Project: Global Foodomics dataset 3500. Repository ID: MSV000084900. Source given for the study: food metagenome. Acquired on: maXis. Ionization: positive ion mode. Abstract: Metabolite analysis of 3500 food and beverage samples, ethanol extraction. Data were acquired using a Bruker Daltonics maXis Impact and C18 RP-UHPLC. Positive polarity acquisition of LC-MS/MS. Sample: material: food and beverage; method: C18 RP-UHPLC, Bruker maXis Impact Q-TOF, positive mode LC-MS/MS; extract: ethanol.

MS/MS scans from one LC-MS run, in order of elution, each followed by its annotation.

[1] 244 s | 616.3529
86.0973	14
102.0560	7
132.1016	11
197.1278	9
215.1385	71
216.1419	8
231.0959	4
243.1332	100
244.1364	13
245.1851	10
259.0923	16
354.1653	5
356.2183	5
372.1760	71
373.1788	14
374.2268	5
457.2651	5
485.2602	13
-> Ion C28H50N5O10+, likely [M+H]+ of C28H49N5O10; structure open.
Peak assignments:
  485.2602 C22H37N4O8+
  457.2651 C21H37N4O7+
  374.2268 C12H32N5O8+
  372.1760 C16H26N3O7+
  356.2183 C17H30N3O5+
  354.1653 C16H24N3O6+
  259.0923 C10H15N2O6+
  243.1332 C9H17N5O3+•
  132.1016 C6H14NO2+
  102.0560 C4H8NO2+
  86.0973 C5H12N+

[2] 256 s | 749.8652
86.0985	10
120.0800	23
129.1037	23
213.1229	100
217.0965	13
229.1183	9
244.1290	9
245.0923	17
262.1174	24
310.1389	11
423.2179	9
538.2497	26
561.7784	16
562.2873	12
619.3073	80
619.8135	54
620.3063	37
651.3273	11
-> Unassigned.

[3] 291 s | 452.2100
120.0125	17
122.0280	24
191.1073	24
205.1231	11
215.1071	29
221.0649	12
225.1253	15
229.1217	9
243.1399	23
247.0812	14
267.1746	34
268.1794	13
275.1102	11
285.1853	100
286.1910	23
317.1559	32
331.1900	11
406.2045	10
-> Ion C23H34NO6S+, likely [M+H]+ of C23H33NO6S; structure open. Likely class: Prenol lipids.
Peak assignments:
  406.2045 C22H32NO4S+ (CH2O2 lost)
  331.1900 C20H27O4+
  285.1853 C19H25O2+
  275.1102 C16H19O2S+
  267.1746 C19H23O+
  215.1071 C14H15O2+
  205.1231 C13H17O2+
  191.1073 C12H15O2+
  122.0280 C3H8NO2S+
  120.0125 C3H6NO2S+

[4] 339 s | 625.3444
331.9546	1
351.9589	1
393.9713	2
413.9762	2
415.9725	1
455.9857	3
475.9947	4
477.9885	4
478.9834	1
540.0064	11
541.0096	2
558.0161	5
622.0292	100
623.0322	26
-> Unassigned.

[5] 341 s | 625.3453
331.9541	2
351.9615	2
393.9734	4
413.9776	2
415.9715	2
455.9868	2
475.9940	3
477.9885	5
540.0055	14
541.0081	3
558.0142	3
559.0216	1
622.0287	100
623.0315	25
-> Not annotated.
